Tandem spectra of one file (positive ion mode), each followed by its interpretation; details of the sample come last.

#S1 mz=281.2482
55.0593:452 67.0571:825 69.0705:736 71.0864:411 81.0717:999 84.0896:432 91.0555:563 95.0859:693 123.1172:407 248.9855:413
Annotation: The ion is C18H33O2+. Retention 452 s.
Fragment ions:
  123.1172: C9H15+
  95.0859: C7H11+
  91.0555: C7H7+
  81.0717: C6H9+
  71.0864: C5H11+
  69.0705: C5H9+

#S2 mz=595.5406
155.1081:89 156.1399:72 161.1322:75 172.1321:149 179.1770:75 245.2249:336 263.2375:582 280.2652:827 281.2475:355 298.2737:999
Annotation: The ion is C36H71N2O4+. Retention 452 s.
Fragment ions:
  298.2737: C18H36NO2+
  281.2475: C18H33O2+
  280.2652: C18H34NO+
  263.2375: C18H31O+
  172.1321: C9H18NO2+
  161.1322: C12H17+
  156.1399: C9H18NO+
  155.1081: C9H15O2+

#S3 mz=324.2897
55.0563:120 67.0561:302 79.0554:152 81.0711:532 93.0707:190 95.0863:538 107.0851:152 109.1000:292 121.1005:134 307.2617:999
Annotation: The ion is C20H38NO2+. Retention 453 s.
Fragment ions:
  307.2617: C20H35O2+ loss of NH3
  121.1005: C9H13+
  109.1000: C8H13+
  107.0851: C8H11+
  95.0863: C7H11+
  93.0707: C7H9+
  81.0711: C6H9+
  79.0554: C6H7+
  67.0561: C5H7+
  55.0563: C4H7+

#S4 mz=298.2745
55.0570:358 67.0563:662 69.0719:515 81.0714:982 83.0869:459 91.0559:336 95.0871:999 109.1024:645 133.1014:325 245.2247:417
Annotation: The ion is C18H36NO2+. Retention 452 s.
Fragment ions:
  245.2247: C18H29+ loss of 2 H2O + NH3
  133.1014: C10H13+
  109.1024: C8H13+
  95.0871: C7H11+
  91.0559: C7H7+
  83.0869: C6H11+
  81.0714: C6H9+
  69.0719: C5H9+
  67.0563: C5H7+

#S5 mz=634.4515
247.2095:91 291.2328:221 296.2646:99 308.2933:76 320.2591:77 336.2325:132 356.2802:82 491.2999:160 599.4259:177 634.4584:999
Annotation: The ion is C33H64NO10+. Retention 448 s.
Fragment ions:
  634.4584: C33H64NO10+ (precursor)
  356.2802: C20H38NO4+
  336.2325: C23H30NO+
  320.2591: C20H34NO2+
  308.2933: C20H38NO+
  291.2328: C19H31O2+

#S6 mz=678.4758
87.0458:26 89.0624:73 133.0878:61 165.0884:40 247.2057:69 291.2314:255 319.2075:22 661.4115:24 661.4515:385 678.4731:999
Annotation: C35H68NO11+; most likely C35H64O11 as [M+NH4]+. No structure assigned. Retention 450 s.
Ranked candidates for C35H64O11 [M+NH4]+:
  0.49 CCCCCCCCCc1ccc(OCCOCCOCCOCCOCCOCCOCCOCCOCCOCCO)cc1
  0.09 CCCCCCCCCc1ccccc1OCCOCCOCCOCCOCCOCCOCCOCCOCCOCCO
  0.04 CCC(C)CCC(CC)c1ccc(OCCOCCOCCOCCOCCOCCOCCOCCOCCOCCO)cc1
  0.04 CC(C)C(C)CC(C)(C)c1ccc(OCCOCCOCCOCCOCCOCCOCCOCCOCCOCCO)cc1
  0.34 none of these
Fragment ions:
  678.4731: C35H68NO11+ (precursor)
  661.4515: C35H65O11+ loss of NH3
  319.2075: C23H27O+
  291.2314: C19H31O2+
  247.2057: C17H27O+
  133.0878: C6H13O3+
  87.0458: C4H7O2+

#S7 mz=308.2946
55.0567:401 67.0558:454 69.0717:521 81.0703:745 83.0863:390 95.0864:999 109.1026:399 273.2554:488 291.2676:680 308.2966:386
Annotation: The ion is C20H38NO+. Retention 450 s.
Fragment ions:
  308.2966: C20H38NO+ (precursor)
  291.2676: C20H35O+ loss of NH3
  273.2554: C20H33+ loss of H2O + NH3
  109.1026: C8H13+
  95.0864: C7H11+
  83.0863: C6H11+
  81.0703: C6H9+
  69.0717: C5H9+
  67.0558: C5H7+

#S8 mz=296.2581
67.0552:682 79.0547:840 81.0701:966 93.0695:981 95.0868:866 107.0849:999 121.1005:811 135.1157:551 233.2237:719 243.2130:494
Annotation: The ion is C18H34NO2+. Retention 448 s.
Fragment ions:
  243.2130: C18H27+ loss of 2 H2O + NH3
  135.1157: C10H15+
  121.1005: C9H13+
  107.0849: C8H11+
  95.0868: C7H11+
  93.0695: C7H9+
  81.0701: C6H9+
  79.0547: C6H7+
  67.0552: C5H7+

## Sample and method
MS platform: TripleTOF 5600
Method: positive mode, TripleTOF 5600
Run type: pooled QC
Dataset: Nitrogen deposition soil samples
